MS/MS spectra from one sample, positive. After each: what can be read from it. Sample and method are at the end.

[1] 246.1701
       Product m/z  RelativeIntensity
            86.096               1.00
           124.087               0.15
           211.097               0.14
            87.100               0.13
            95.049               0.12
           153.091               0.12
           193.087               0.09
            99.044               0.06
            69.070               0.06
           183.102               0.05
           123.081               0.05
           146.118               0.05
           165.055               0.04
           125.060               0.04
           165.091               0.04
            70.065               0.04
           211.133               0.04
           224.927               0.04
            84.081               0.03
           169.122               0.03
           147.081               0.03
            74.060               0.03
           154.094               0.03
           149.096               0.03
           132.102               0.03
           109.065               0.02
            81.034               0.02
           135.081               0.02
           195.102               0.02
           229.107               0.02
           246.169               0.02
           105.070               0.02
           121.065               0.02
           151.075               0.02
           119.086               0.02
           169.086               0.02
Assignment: The ion is C12H24NO4+. Observed at 2.2 min.
Fragment ions: 69.070 = C5H9+; 86.096 = C5H12N+; 95.049 = C6H7O+; 99.044 = C5H7O2+; 123.081 = C8H11O+; 146.118 = C7H16NO2+; 153.091 = C9H13O2+ loss of C3H11NO2; 183.102 = C10H15O3+ loss of C2H9NO; 246.169 = C12H24NO4+ precursor

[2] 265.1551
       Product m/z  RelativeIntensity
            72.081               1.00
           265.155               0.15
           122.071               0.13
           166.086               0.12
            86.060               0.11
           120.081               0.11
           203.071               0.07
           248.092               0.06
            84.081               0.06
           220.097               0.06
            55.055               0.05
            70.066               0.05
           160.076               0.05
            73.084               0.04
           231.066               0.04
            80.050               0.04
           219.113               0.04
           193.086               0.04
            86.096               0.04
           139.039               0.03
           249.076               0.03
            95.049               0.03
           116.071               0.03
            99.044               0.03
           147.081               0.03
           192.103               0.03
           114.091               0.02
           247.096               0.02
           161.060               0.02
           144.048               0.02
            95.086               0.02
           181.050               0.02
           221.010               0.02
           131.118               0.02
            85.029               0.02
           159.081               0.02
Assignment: Tentative: Valylphenylalanine (C14H20N2O3, [M+H]+), CC(C)C(N)C(=O)NC(Cc1ccccc1)C(=O)O, or a close isomer. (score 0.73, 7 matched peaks). Observed at 2.1 min.
Fragment ions: 55.055 = C4H7+; 70.066 = C4H8N+; 72.081 = C4H10N+; 84.081 = C5H10N+; 86.096 = C5H12N+; 116.071 = C5H10NO2+; 120.081 = C8H10N+; 166.086 = C9H12NO2+ loss of C5H9NO; 265.155 = C14H21N2O3+ precursor

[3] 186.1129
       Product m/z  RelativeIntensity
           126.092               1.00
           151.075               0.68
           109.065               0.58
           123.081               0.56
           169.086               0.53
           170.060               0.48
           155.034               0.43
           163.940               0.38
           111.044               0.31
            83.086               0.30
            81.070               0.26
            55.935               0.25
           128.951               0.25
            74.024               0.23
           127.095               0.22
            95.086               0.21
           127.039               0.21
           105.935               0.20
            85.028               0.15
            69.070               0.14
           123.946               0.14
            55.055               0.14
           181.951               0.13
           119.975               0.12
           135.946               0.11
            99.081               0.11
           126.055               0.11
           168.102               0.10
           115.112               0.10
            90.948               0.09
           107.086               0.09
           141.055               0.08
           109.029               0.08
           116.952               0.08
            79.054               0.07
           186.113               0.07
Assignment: The ion is C9H16NO3+. Observed at 1.9 min.
Fragment ions: 55.055 = C4H7+; 69.070 = C5H9+; 74.024 = C2H4NO2+; 79.054 = C6H7+; 81.070 = C6H9+; 83.086 = C6H11+; 85.028 = C4H5O2+; 95.086 = C7H11+ loss of C2H5NO3; 99.081 = C6H11O+ loss of C3H5NO2; 107.086 = C8H11+ loss of CH5NO3; 109.029 = C6H5O2+ loss of C3H11NO; 109.065 = C7H9O+ loss of C2H7NO2; 111.044 = C6H7O2+ loss of C3H9NO; 115.112 = C7H15O+ loss of C2HNO2; 123.081 = C8H11O+ loss of CH5NO2; 126.055 = C6H8NO2+ loss of C3H8O; 126.092 = C7H12NO+ loss of C2H4O2; 127.039 = C6H7O3+ loss of C3H9N; 141.055 = C7H9O3+ loss of C2H7N; 151.075 = C9H11O2+ loss of H2O + NH3; 168.102 = C9H14NO2+ loss of H2O; 169.086 = C9H13O3+ loss of NH3; 186.113 = C9H16NO3+ precursor

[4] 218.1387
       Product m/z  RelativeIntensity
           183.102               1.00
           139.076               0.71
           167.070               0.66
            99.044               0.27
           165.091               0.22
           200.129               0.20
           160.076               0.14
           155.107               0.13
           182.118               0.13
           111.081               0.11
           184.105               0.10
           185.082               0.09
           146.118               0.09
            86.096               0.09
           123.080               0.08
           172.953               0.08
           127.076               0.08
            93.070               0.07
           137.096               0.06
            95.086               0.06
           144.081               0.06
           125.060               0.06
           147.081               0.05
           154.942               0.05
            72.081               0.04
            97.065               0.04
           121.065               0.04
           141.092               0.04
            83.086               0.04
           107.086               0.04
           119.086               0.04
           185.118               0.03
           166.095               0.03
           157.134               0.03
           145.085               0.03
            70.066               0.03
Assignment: The ion is C10H20NO4+. Observed at 2.0 min.
Fragment ions: 93.070 = C7H9+; 95.086 = C7H11+; 97.065 = C6H9O+; 99.044 = C5H7O2+; 111.081 = C7H11O+; 123.080 = C8H11O+ loss of C2H9NO3; 125.060 = C7H9O2+ loss of C3H11NO2; 127.076 = C7H11O2+ loss of C3H9NO2; 137.096 = C9H13O+ loss of CH7NO3; 139.076 = C8H11O2+ loss of C2H9NO2; 147.081 = C10H11O+ loss of H9NO3; 155.107 = C9H15O2+ loss of CH5NO2; 165.091 = C10H13O2+ loss of 2 H2O + NH3; 182.118 = C10H16NO2+ loss of 2 H2O; 183.102 = C10H15O3+ loss of H2O + NH3; 200.129 = C10H18NO3+ loss of H2O

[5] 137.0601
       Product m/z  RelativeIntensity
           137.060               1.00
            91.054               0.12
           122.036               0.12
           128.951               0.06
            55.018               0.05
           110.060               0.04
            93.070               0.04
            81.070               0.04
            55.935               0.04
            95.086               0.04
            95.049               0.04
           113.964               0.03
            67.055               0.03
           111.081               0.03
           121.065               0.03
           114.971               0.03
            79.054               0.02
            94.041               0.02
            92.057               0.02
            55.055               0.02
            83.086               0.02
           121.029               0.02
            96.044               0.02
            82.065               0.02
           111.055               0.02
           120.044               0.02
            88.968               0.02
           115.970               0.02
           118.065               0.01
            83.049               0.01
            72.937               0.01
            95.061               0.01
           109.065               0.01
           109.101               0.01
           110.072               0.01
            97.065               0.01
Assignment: The ion is C8H9O2+. Observed at 2.0 min.
Fragment ions: 55.018 = C3H3O+ loss of C5H6O; 55.055 = C4H7+ loss of C4H2O2; 67.055 = C5H7+ loss of C3H2O2; 79.054 = C6H7+ loss of C2H2O2; 81.070 = C6H9+ loss of C2O2; 83.049 = C5H7O+ loss of C3H2O; 91.054 = C7H7+ loss of CH2O2; 93.070 = C7H9+ loss of CO2; 94.041 = C6H6O+•; 95.049 = C6H7O+ loss of C2H2O; 109.065 = C7H9O+ loss of CO; 121.029 = C7H5O2+ loss of CH4; 122.036 = C7H6O2+•; 137.060 = C8H9O2+ precursor

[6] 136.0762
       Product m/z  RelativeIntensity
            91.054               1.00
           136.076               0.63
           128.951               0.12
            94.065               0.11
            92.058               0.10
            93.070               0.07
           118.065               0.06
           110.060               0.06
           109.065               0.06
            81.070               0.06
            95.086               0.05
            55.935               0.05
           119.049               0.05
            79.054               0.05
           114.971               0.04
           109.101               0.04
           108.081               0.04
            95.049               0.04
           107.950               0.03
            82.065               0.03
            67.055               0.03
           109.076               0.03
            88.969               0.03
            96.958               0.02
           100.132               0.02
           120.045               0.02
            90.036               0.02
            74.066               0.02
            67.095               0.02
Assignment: The ion is C8H10NO+. Observed at 1.9 min.
Fragment ions: 79.054 = C6H7+ loss of C2H3NO; 81.070 = C6H9+ loss of C2HNO; 91.054 = C7H7+ loss of CH3NO; 93.070 = C7H9+ loss of HNCO; 94.065 = C6H8N+ loss of C2H2O; 109.065 = C7H9O+ loss of HCN; 110.060 = C6H8NO+ loss of C2H2; 118.065 = C8H8N+ loss of H2O; 119.049 = C8H7O+ loss of NH3; 136.076 = C8H10NO+ precursor

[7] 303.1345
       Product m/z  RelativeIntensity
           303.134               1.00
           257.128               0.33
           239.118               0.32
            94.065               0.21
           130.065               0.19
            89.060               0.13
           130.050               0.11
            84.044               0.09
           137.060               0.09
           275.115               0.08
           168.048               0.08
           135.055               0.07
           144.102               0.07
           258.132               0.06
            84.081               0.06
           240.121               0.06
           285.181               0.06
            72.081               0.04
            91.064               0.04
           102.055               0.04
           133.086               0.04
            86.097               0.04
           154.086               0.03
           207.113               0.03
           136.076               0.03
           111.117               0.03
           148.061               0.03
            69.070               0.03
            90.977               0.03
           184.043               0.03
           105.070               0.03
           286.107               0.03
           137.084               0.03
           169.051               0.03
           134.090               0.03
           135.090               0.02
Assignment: Best formula C16H18N2O4 as [M+H]+; not identified further. Observed at 2.0 min.
Fragment ions: 69.070 = C5H9+; 72.081 = C4H10N+; 84.044 = C4H6NO+; 84.081 = C5H10N+; 86.097 = C5H12N+; 94.065 = C6H8N+; 102.055 = C4H8NO2+; 105.070 = C8H9+; 111.117 = C8H15+; 130.050 = C5H8NO3+; 130.065 = C9H8N+; 135.055 = C7H7N2O+; 136.076 = C8H10NO+; 137.060 = C8H9O2+; 144.102 = C7H14NO2+; 148.061 = C5H10NO4+; 154.086 = C8H12NO2+; 207.113 = C11H15N2O2+ loss of C5H4O2; 239.118 = C15H15N2O+ loss of CH2O2 + H2O; 257.128 = C15H17N2O2+ loss of CH2O2; 275.115 = C15H17NO4+•; 286.107 = C16H16NO4+ loss of NH3; 303.134 = C16H19N2O4+ precursor

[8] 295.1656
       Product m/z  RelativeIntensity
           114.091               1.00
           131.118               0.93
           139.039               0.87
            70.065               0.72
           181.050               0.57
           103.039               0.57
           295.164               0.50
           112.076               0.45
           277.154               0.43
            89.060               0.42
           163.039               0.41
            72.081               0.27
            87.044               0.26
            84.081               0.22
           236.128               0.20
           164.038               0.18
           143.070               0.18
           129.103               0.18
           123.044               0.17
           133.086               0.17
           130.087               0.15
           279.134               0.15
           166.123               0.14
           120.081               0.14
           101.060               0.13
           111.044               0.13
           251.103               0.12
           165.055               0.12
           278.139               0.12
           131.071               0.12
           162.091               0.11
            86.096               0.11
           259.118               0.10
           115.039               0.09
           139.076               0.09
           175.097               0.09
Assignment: Tentative composition C15H23N2O4+. Observed at 2.0 min.
Fragment ions: 70.065 = C4H8N+; 72.081 = C4H10N+; 84.081 = C5H10N+; 86.096 = C5H12N+; 87.044 = C4H7O2+; 101.060 = C5H9O2+; 103.039 = C4H7O3+; 111.044 = C6H7O2+; 112.076 = C6H10NO+; 114.091 = C6H12NO+; 115.039 = C5H7O3+; 120.081 = C8H10N+; 123.044 = C7H7O2+; 129.103 = C6H13N2O+; 130.087 = C6H12NO2+; 131.071 = C6H11O3+; 131.118 = C6H15N2O+; 139.039 = C7H7O3+; 139.076 = C8H11O2+; 143.070 = C7H11O3+; 162.091 = C10H12NO+; 163.039 = C9H7O3+; 165.055 = C9H9O3+; 166.123 = C10H16NO+; 175.097 = C8H15O4+; 181.050 = C9H9O4+; 236.128 = C13H18NO3+ loss of C2H5NO; 251.103 = C12H15N2O4+ loss of C3H8; 277.154 = C15H21N2O3+ loss of H2O; 278.139 = C15H20NO4+ loss of NH3; 279.134 = C14H19N2O4+ loss of CH4; 295.164 = C15H23N2O4+ precursor

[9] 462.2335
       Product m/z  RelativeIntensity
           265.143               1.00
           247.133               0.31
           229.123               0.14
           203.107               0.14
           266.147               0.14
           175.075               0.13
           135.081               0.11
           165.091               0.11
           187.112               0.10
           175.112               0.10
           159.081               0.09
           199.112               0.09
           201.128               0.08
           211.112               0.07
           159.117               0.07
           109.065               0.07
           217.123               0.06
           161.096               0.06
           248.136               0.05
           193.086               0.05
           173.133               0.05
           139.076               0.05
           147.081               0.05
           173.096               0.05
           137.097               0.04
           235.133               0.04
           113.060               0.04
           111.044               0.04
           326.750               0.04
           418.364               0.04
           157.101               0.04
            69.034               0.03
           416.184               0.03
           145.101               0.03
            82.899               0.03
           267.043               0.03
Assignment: C21H36NO10+; most likely C21H32O10 as [M+NH4]+. No structure assigned. Class: Prenol lipids. Observed at 1.8 min.
Ranked candidates for C21H32O10 [M+NH4]+: dihydrophaseic acid 4-O-glucoside, CC(C=CC1(O)C2(C)COC1(C)CC(OC1OC(CO)C(O)C(O)C1O)C2)=CC(=O)O 27%; CC1C2(OC3OC(CO)C(O)C(O)C3O)CC34CC(=O)OC3(CC(O)C4C)C1(C)CO2 5%; none of these 68%
Fragment ions: 109.065 = C7H9O+; 113.060 = C6H9O2+; 135.081 = C9H11O+; 137.097 = C9H13O+; 139.076 = C8H11O2+; 147.081 = C10H11O+; 159.081 = C11H11O+; 159.117 = C12H15+; 161.096 = C11H13O+; 165.091 = C10H13O2+; 173.096 = C12H13O+; 173.133 = C13H17+; 175.075 = C11H11O2+; 175.112 = C12H15O+; 187.112 = C13H15O+; 193.086 = C11H13O3+; 199.112 = C14H15O+; 201.128 = C14H17O+; 203.107 = C13H15O2+; 211.112 = C15H15O+; 217.123 = C14H17O2+; 229.123 = C15H17O2+; 235.133 = C14H19O3+; 247.133 = C15H19O3+; 265.143 = C15H21O4+

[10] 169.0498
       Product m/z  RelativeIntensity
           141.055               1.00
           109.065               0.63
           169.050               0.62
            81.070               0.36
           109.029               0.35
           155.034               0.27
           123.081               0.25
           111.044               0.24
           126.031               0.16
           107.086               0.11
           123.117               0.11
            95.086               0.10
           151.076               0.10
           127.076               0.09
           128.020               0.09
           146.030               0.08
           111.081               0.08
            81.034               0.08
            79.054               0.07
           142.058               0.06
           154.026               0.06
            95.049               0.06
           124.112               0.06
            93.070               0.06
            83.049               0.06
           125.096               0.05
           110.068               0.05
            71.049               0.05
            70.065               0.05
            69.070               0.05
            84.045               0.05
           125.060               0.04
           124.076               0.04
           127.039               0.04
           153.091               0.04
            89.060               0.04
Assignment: C8H9O4+; most likely C8H8O4 as [M+H]+. No structure assigned. Observed at 2.0 min.
Ranked candidates for C8H8O4 [M+H]+: 2,6-Dimethoxyquinone, COC1=CC(=O)C=C(OC)C1=O 25%; 2,5-Dimethoxy-1,4-benzoquinone, COC1=CC(=O)C(OC)=CC1=O 19%; 2,3-Dimethoxy-1,4-benzoquinone, COC1=C(OC)C(=O)C=CC1=O 7%; 4,5-dimethoxycyclohexa-3,5-diene-1,2-dione, COC1=CC(=O)C(=O)C=C1OC 4%; 3,5-dimethoxycyclohexa-3,5-diene-1,2-dione, COC1=CC(=O)C(=O)C(OC)=C1 3%; none of these 42%
Fragment ions: 69.070 = C5H9+ loss of C3O4; 71.049 = C4H7O+ loss of C4H2O3; 79.054 = C6H7+ loss of C2H2O4; 81.034 = C5H5O+ loss of C3H4O3; 81.070 = C6H9+ loss of C2O4; 83.049 = C5H7O+ loss of C3H2O3; 95.049 = C6H7O+ loss of C2H2O3; 109.029 = C6H5O2+ loss of C2H4O2; 111.044 = C6H7O2+ loss of C2H2O2; 125.060 = C7H9O2+ loss of CO2; 126.031 = C6H6O3+•; 127.039 = C6H7O3+ loss of C2H2O; 141.055 = C7H9O3+ loss of CO; 155.034 = C7H7O4+ loss of CH2; 169.050 = C8H9O4+ precursor

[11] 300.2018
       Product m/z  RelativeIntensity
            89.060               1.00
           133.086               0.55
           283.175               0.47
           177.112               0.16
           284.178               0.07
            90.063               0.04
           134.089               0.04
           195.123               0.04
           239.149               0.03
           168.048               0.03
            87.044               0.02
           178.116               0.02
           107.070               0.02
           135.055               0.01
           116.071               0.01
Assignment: Hexaethylene glycol, OCCOCCOCCOCCOCCOCCO; C12H26O7, [M+NH4]+. No standard was run. Observed at 1.9 min.
Ranked candidates for C12H26O7 [M+NH4]+: Hexaethylene glycol, OCCOCCOCCOCCOCCOCCO 94%; none of these 6%
Fragment ions: 89.060 = C4H9O2+; 133.086 = C6H13O3+; 283.175 = C12H27O7+ loss of NH3

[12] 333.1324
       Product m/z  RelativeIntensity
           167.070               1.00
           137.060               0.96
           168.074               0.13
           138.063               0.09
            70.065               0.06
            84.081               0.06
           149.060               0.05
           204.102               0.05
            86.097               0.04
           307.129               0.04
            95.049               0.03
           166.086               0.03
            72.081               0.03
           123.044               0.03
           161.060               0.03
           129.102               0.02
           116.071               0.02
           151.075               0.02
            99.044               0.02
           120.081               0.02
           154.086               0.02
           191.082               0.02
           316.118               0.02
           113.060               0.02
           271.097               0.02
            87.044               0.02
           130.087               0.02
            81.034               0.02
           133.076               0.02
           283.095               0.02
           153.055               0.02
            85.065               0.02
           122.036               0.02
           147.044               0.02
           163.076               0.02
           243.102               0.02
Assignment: The ion is C18H21O6+. Observed at 2.2 min.
Fragment ions: 137.060 = C8H9O2+; 149.060 = C9H9O2+; 167.070 = C9H11O3+

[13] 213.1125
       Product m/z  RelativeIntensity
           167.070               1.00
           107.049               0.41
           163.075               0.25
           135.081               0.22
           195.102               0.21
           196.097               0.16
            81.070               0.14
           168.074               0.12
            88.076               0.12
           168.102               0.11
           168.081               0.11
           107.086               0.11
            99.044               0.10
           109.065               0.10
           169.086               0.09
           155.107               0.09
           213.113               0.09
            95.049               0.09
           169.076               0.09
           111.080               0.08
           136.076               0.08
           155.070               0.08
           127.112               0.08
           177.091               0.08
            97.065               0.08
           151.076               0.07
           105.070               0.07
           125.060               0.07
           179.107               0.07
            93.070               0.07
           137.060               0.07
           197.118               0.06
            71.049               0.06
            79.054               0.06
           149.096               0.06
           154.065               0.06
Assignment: C11H17O4+; most likely C11H16O4 as [M+H]+. No structure assigned. Observed at 2.2 min.
Ranked candidates for C11H16O4 [M+H]+: 4-(3-hydroxypropyl)-2,6-dimethoxyphenol, COc1cc(CCCO)cc(OC)c1O 20%; none of these 80%
Fragment ions: 71.049 = C4H7O+; 79.054 = C6H7+; 81.070 = C6H9+; 93.070 = C7H9+; 95.049 = C6H7O+; 97.065 = C6H9O+; 99.044 = C5H7O2+; 105.070 = C8H9+; 107.049 = C7H7O+; 107.086 = C8H11+; 109.065 = C7H9O+; 111.080 = C7H11O+; 125.060 = C7H9O2+ loss of C4H8O2; 127.112 = C8H15O+ loss of C3H2O3; 135.081 = C9H11O+ loss of C2H6O3; 137.060 = C8H9O2+ loss of C3H8O2; 149.096 = C10H13O+ loss of CH2O2 + H2O; 151.076 = C9H11O2+ loss of C2H6O2; 155.070 = C8H11O3+ loss of C3H6O; 155.107 = C9H15O2+ loss of C2H2O2; 163.075 = C10H11O2+ loss of CH6O2; 167.070 = C9H11O3+ loss of C2H6O; 169.086 = C9H13O3+ loss of C2H4O; 177.091 = C11H13O2+ loss of 2 H2O; 195.102 = C11H15O3+ loss of H2O; 213.113 = C11H17O4+ precursor

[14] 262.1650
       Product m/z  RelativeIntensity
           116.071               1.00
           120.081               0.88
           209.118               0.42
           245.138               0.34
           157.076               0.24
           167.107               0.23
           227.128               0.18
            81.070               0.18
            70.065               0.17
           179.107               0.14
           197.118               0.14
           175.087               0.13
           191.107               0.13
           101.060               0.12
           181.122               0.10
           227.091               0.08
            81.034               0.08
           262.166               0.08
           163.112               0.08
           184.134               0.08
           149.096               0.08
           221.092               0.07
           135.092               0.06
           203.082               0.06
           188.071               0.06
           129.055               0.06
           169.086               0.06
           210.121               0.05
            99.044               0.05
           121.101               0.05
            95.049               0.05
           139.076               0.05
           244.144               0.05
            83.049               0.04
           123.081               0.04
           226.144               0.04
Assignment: The ion is C12H24NO5+. Observed at 2.2 min.
Fragment ions: 81.034 = C5H5O+; 81.070 = C6H9+; 83.049 = C5H7O+; 95.049 = C6H7O+; 99.044 = C5H7O2+; 101.060 = C5H9O2+; 121.101 = C9H13+; 123.081 = C8H11O+; 129.055 = C6H9O3+; 139.076 = C8H11O2+; 149.096 = C10H13O+; 163.112 = C11H15O+ loss of CH9NO4; 167.107 = C10H15O2+ loss of C2H9NO3; 169.086 = C9H13O3+ loss of C3H11NO2; 179.107 = C11H15O2+ loss of CH9NO3; 181.122 = C11H17O2+ loss of CH7NO3; 184.134 = C10H18NO2+ loss of C2H6O3; 191.107 = C12H15O2+ loss of H9NO3; 197.118 = C11H17O3+ loss of CH7NO2; 209.118 = C12H17O3+ loss of 2 H2O + NH3; 226.144 = C12H20NO3+ loss of 2 H2O; 227.128 = C12H19O4+ loss of H2O + NH3; 245.138 = C12H21O5+ loss of NH3; 262.166 = C12H24NO5+ precursor

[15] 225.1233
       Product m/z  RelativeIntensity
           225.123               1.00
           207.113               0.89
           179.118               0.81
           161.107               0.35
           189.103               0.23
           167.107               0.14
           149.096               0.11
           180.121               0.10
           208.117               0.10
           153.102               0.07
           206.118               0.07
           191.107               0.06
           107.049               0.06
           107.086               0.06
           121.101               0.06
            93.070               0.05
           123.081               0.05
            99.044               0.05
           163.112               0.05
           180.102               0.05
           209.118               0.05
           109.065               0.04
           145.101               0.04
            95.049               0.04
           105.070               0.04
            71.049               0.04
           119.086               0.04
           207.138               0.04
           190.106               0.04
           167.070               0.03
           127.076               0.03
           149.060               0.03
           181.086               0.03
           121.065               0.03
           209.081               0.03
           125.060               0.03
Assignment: C11H17N2O3+; most likely C11H16N2O3 as [M+H]+. No structure assigned. Observed at 2.2 min.
Fragment ions: 71.049 = C4H7O+; 93.070 = C7H9+; 95.049 = C6H7O+; 99.044 = C5H7O2+; 105.070 = C8H9+; 107.049 = C7H7O+; 107.086 = C8H11+; 109.065 = C7H9O+; 119.086 = C9H11+; 121.101 = C9H13+; 123.081 = C8H11O+; 149.096 = C10H13O+ loss of CH4N2O2; 153.102 = C8H13N2O+ loss of C3H4O2; 161.107 = C10H13N2+ loss of CH2O2 + H2O; 167.107 = C10H15O2+ loss of CH2N2O; 179.118 = C10H15N2O+ loss of CH2O2; 180.102 = C10H14NO2+ loss of CH3NO; 189.103 = C11H13N2O+ loss of 2 H2O; 207.113 = C11H15N2O2+ loss of H2O; 225.123 = C11H17N2O3+ precursor

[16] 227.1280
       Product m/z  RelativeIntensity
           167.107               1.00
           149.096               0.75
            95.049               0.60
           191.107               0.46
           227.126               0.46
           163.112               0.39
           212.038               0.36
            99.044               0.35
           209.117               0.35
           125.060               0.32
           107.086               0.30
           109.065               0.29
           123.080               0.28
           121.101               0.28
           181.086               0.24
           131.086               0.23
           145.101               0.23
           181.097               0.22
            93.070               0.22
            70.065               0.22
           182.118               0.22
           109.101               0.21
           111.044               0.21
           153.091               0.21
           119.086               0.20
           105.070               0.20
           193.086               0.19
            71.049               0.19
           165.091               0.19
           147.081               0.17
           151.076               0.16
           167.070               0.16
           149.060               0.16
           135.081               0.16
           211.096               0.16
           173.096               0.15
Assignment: The ion is best explained as C12H19O4+. Co-elutes with scan 14, which gives this ion as a fragment: possibly formed in the source. Observed at 2.2 min.
Fragment ions: 71.049 = C4H7O+; 93.070 = C7H9+; 95.049 = C6H7O+; 99.044 = C5H7O2+; 105.070 = C8H9+; 107.086 = C8H11+; 109.065 = C7H9O+; 109.101 = C8H13+; 111.044 = C6H7O2+; 119.086 = C9H11+; 121.101 = C9H13+; 123.080 = C8H11O+; 125.060 = C7H9O2+; 131.086 = C10H11+ loss of C2H8O4; 135.081 = C9H11O+ loss of C3H8O3; 145.101 = C11H13+ loss of CH6O4; 147.081 = C10H11O+ loss of C2H8O3; 149.060 = C9H9O2+ loss of C3H10O2; 149.096 = C10H13O+ loss of C2H6O3; 151.076 = C9H11O2+ loss of C3H8O2; 153.091 = C9H13O2+ loss of C3H6O2; 163.112 = C11H15O+ loss of CH2O2 + H2O; 165.091 = C10H13O2+ loss of C2H6O2; 167.070 = C9H11O3+ loss of C3H8O; 167.107 = C10H15O2+ loss of C2H4O2; 173.096 = C12H13O+ loss of 3 H2O; 181.086 = C10H13O3+ loss of C2H6O; 191.107 = C12H15O2+ loss of 2 H2O; 193.086 = C11H13O3+ loss of CH6O; 209.117 = C12H17O3+ loss of H2O; 211.096 = C11H15O4+ loss of CH4; 227.126 = C12H19O4+ precursor

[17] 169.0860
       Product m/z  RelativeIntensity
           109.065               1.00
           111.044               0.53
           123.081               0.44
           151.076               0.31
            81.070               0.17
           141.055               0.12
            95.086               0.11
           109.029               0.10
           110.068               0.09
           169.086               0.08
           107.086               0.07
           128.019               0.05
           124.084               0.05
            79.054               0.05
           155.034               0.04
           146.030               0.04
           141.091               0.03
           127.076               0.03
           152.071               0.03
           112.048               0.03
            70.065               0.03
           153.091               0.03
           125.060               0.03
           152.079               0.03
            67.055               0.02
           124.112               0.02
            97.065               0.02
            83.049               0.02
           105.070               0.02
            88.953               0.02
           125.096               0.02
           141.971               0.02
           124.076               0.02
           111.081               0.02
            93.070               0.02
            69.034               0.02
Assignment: The ion is C9H13O3+. Observed at 1.9 min.
Fragment ions: 79.054 = C6H7+ loss of C3H6O3; 81.070 = C6H9+ loss of C3H4O3; 95.086 = C7H11+ loss of C2H2O3; 107.086 = C8H11+ loss of CH2O3; 109.029 = C6H5O2+ loss of C3H8O; 109.065 = C7H9O+ loss of C2H4O2; 111.044 = C6H7O2+ loss of C3H6O; 123.081 = C8H11O+ loss of CH2O2; 141.055 = C7H9O3+ loss of C2H4; 151.076 = C9H11O2+ loss of H2O; 169.086 = C9H13O3+ precursor

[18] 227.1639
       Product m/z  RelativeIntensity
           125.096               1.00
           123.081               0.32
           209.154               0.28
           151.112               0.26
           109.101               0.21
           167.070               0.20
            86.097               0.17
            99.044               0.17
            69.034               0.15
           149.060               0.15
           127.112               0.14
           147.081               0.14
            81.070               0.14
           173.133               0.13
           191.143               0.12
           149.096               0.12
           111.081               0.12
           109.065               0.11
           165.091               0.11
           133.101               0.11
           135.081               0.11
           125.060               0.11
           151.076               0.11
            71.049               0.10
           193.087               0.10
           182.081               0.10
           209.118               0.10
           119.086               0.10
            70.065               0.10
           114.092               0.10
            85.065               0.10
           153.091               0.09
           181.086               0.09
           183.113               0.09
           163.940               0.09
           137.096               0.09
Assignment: Formula only (level 4): ion C13H23O3+; adduct uncertain. Observed at 1.9 min.
Fragment ions: 69.034 = C4H5O+; 71.049 = C4H7O+; 81.070 = C6H9+; 85.065 = C5H9O+; 99.044 = C5H7O2+; 109.065 = C7H9O+; 109.101 = C8H13+; 111.081 = C7H11O+; 119.086 = C9H11+; 123.081 = C8H11O+; 125.060 = C7H9O2+; 125.096 = C8H13O+; 127.112 = C8H15O+; 133.101 = C10H13+ loss of C3H10O3; 137.096 = C9H13O+ loss of C4H10O2; 147.081 = C10H11O+ loss of C3H12O2; 149.096 = C10H13O+ loss of C3H10O2; 151.112 = C10H15O+ loss of C3H8O2; 153.091 = C9H13O2+ loss of C4H10O; 165.091 = C10H13O2+ loss of C3H10O; 173.133 = C13H17+ loss of 3 H2O; 191.143 = C13H19O+ loss of 2 H2O; 209.154 = C13H21O2+ loss of H2O

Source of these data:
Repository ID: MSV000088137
